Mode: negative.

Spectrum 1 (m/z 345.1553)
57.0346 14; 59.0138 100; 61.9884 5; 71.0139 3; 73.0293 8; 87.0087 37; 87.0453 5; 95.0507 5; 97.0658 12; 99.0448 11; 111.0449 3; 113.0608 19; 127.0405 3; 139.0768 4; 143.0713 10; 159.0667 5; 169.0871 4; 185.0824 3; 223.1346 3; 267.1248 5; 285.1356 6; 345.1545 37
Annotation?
Composition C16H25O8-; not identified further. Estimated probability 0.97. Retention time: 28.5 min. CE 30.
Peak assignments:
57.0346: C3H5O-
59.0138: C2H3O2-
73.0293: C3H5O2-
87.0087: C3H3O3-
87.0453: C4H7O2-
95.0507: C6H7O-
97.0658: C6H9O-
99.0448: C5H7O2-
113.0608: C6H9O2-
143.0713: C7H11O3-
159.0667: C7H11O4- (loss of C9H14O4)
345.1545: precursor

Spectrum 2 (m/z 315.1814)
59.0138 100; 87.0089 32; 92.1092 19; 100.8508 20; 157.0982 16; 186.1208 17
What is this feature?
Composition C16H27O6-; not identified further. Estimated probability 0.91. Retention time: 28.4 min. CE 30.
Peak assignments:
59.0138: C2H3O2-
87.0089: C3H3O3-

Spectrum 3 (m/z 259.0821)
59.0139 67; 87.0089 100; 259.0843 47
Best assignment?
Composition C11H15O7-; not identified further. Estimated probability 0.99. Retention time: 28.5 min. CE 30.
Peak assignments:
59.0139: C2H3O2-
87.0089: C3H3O3- (loss of C8H12O4)
259.0843: precursor

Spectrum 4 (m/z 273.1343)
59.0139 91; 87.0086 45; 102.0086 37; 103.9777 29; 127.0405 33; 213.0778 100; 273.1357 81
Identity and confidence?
Composition C13H21O6-; not identified further. Estimated probability 0.99. Retention time: 28.4 min. CE 30.
Peak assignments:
59.0139: C2H3O2-
87.0086: C3H3O3- (loss of C10H18O3)
127.0405: C6H7O3- (loss of C7H14O3)
213.0778: C10H13O5- (loss of C3H8O)
273.1357: precursor

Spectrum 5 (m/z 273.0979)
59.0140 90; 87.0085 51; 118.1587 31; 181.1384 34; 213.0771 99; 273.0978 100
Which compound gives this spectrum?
Composition C12H17O7-; not identified further. Estimated probability 0.90. Retention time: 28.4 min. CE 30.
Peak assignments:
59.0140: C2H3O2-
87.0085: C3H3O3- (loss of C9H14O4)
213.0771: C10H13O5- (loss of C2H4O2)
273.0978: precursor

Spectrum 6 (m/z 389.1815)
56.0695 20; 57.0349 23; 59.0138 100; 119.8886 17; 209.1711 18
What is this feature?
Composition C18H29O9-; not identified further. Estimated probability 0.93. Retention time: 28.5 min. CE 30.
Peak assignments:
57.0349: C3H5O-
59.0138: C2H3O2-

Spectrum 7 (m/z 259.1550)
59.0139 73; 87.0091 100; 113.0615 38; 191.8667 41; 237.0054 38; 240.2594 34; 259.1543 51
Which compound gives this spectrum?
Composition C13H23O5-; not identified further. Estimated probability 0.99. Retention time: 28.5 min. CE 30.
Peak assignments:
59.0139: C2H3O2-
87.0091: C3H3O3- (loss of C10H20O2)
113.0615: C6H9O2- (loss of C7H14O3)
259.1543: precursor

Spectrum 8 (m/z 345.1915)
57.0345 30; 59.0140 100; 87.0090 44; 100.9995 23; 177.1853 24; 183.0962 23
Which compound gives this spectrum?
Composition C17H29O7-; not identified further. Estimated probability 0.98. Retention time: 28.4 min. CE 30.
Peak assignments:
57.0345: C3H5O-
59.0140: C2H3O2-
87.0090: C3H3O3-

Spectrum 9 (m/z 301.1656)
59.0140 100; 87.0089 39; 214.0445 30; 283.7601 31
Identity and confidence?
Composition C15H25O6-; not identified further. Estimated probability 0.95. Retention time: 28.5 min. CE 30.
Peak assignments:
59.0140: C2H3O2-
87.0089: C3H3O3-

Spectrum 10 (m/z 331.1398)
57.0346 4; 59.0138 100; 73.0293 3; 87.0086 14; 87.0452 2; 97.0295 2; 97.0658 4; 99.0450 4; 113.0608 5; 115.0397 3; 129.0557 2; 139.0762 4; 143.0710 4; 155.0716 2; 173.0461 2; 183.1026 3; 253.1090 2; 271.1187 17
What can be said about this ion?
Composition C15H23O8-; not identified further. Estimated probability 0.99. Retention time: 28.4 min. CE 30.
Peak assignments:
57.0346: C3H5O-
59.0138: C2H3O2-
87.0086: C3H3O3-
99.0450: C5H7O2-
113.0608: C6H9O2-
143.0710: C7H11O3- (loss of C8H12O5)
271.1187: C13H19O6- (loss of C2H4O2)

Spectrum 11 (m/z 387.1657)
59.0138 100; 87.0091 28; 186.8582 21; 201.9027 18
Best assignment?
Composition C18H27O9-; not identified further. Estimated probability 0.92. Retention time: 28.5 min. CE 30.
Peak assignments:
59.0138: C2H3O2-
87.0091: C3H3O3-

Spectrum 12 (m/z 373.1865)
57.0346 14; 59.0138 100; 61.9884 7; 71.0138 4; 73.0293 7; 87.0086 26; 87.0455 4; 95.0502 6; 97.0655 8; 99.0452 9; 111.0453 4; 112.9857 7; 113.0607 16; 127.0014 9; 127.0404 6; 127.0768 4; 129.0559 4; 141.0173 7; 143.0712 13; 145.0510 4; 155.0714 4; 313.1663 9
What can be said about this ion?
Composition C18H29O8-; not identified further. Estimated probability 1.00. Retention time: 28.4 min. CE 30.
Peak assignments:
57.0346: C3H5O-
59.0138: C2H3O2-
73.0293: C3H5O2-
87.0086: C3H3O3-
87.0455: C4H7O2-
95.0502: C6H7O-
97.0655: C6H9O-
99.0452: C5H7O2-
113.0607: C6H9O2-
127.0404: C6H7O3-
127.0768: C7H11O2-
129.0559: C6H9O3-
143.0712: C7H11O3-
155.0714: C8H11O3-
313.1663: C16H25O6- (loss of C2H4O2)

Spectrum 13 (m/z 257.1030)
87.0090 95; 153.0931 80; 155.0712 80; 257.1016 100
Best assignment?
Composition C12H17O6-; not identified further. Estimated probability 0.98. Retention time: 28.5 min. CE 30.
Peak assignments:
87.0090: C3H3O3- (loss of C9H14O3)
155.0712: C8H11O3- (loss of C4H6O3)
257.1016: precursor

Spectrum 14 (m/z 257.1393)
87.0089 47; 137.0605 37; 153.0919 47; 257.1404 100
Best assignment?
Composition C13H21O5-; not identified further. Estimated probability 0.94. Retention time: 28.4 min. CE 30.
Peak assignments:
87.0089: C3H3O3- (loss of C10H18O2)
137.0605: C8H9O2- (loss of C5H12O3)
153.0919: C9H13O2- (loss of C4H8O3)
257.1404: precursor

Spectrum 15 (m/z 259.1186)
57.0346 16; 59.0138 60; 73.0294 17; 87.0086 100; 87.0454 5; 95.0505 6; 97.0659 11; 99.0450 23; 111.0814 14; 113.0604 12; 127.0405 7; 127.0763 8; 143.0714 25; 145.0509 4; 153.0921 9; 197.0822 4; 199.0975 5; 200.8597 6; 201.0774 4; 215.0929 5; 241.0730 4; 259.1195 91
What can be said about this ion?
Composition C12H19O6-; not identified further. Estimated probability 1.00. Retention time: 28.5 min. CE 30.
Peak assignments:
57.0346: C3H5O-
59.0138: C2H3O2-
73.0294: C3H5O2- (loss of C9H14O4)
87.0086: C3H3O3- (loss of C9H16O3)
87.0454: C4H7O2- (loss of C8H12O4)
95.0505: C6H7O- (loss of C6H12O5)
97.0659: C6H9O- (loss of C6H10O5)
99.0450: C5H7O2- (loss of C7H12O4)
111.0814: C7H11O- (loss of C5H8O5)
113.0604: C6H9O2- (loss of C6H10O4)
127.0405: C6H7O3- (loss of C6H12O3)
127.0763: C7H11O2- (loss of C5H8O4)
143.0714: C7H11O3- (loss of C5H8O3)
153.0921: C9H13O2- (loss of C3H6O4)
199.0975: C10H15O4- (loss of C2H4O2)
201.0774: C9H13O5- (loss of C3H6O)
215.0929: C10H15O5- (loss of C2H4O)
259.1195: precursor

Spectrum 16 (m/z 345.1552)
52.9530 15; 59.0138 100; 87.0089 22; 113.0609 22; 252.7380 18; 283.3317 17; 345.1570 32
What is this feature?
Composition C16H25O8-; not identified further. Estimated probability 0.97. Retention time: 28.4 min. CE 30.
Peak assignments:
59.0138: C2H3O2-
87.0089: C3H3O3-
113.0609: C6H9O2-
345.1570: precursor

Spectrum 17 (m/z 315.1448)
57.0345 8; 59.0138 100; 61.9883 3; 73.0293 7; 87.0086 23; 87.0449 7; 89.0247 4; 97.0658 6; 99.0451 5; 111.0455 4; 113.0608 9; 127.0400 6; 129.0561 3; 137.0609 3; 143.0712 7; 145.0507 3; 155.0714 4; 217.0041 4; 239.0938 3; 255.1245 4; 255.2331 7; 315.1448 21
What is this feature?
Best ion formula, uncertain: C15H23O7-. Estimated probability 0.69. Retention time: 28.5 min. CE 30.
Peak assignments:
57.0345: C3H5O-
59.0138: C2H3O2-
73.0293: C3H5O2-
87.0086: C3H3O3-
87.0449: C4H7O2-
89.0247: C3H5O3-
97.0658: C6H9O-
99.0451: C5H7O2-
113.0608: C6H9O2-
127.0400: C6H7O3- (loss of C9H16O4)
143.0712: C7H11O3- (loss of C8H12O4)
255.1245: C13H19O5- (loss of C2H4O2)
315.1448: precursor

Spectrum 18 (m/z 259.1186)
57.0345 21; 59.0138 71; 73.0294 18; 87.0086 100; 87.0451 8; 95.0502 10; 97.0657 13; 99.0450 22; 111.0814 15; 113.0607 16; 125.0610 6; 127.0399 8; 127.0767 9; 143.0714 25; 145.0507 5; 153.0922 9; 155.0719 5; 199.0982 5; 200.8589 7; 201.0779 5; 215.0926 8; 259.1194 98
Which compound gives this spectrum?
Composition C12H19O6-; not identified further. Estimated probability 1.00. Retention time: 28.4 min. CE 30.
Peak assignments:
57.0345: C3H5O-
59.0138: C2H3O2-
73.0294: C3H5O2- (loss of C9H14O4)
87.0086: C3H3O3- (loss of C9H16O3)
87.0451: C4H7O2- (loss of C8H12O4)
95.0502: C6H7O- (loss of C6H12O5)
97.0657: C6H9O- (loss of C6H10O5)
99.0450: C5H7O2- (loss of C7H12O4)
111.0814: C7H11O- (loss of C5H8O5)
113.0607: C6H9O2- (loss of C6H10O4)
125.0610: C7H9O2- (loss of C5H10O4)
127.0399: C6H7O3- (loss of C6H12O3)
127.0767: C7H11O2- (loss of C5H8O4)
143.0714: C7H11O3- (loss of C5H8O3)
145.0507: C6H9O4- (loss of C6H10O2)
153.0922: C9H13O2- (loss of C3H6O4)
155.0719: C8H11O3- (loss of C4H8O3)
199.0982: C10H15O4- (loss of C2H4O2)
215.0926: C10H15O5- (loss of C2H4O)
259.1194: precursor

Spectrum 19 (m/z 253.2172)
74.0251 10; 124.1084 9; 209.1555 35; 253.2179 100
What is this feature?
Composition C16H29O2-; not identified further. Estimated probability 0.93. Retention time: 28.5 min. CE 30.
Peak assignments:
209.1555: C13H21O2- (loss of C3H8)
253.2179: precursor

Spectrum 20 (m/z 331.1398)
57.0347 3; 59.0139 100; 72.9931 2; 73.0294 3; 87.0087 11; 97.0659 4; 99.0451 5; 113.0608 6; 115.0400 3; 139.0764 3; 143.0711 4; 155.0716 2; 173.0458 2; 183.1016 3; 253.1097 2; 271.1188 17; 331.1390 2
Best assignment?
Composition C15H23O8-; not identified further. Estimated probability 0.99. Retention time: 28.5 min. CE 30.
Peak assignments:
59.0139: C2H3O2-
87.0087: C3H3O3-
99.0451: C5H7O2-
113.0608: C6H9O2-
271.1188: C13H19O6- (loss of C2H4O2)
331.1390: precursor

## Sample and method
Organism: Caenorhabditis elegans
MS platform: Thermo Orbitrap ID-X Tribrid
Genotype: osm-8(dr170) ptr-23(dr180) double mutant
Material: whole worms (day 1 adults)
Method: negative mode lipidomics, C18
Medium: NGM plates with OP50, 51 mM NaCl
Time: day 1 adult
Sample: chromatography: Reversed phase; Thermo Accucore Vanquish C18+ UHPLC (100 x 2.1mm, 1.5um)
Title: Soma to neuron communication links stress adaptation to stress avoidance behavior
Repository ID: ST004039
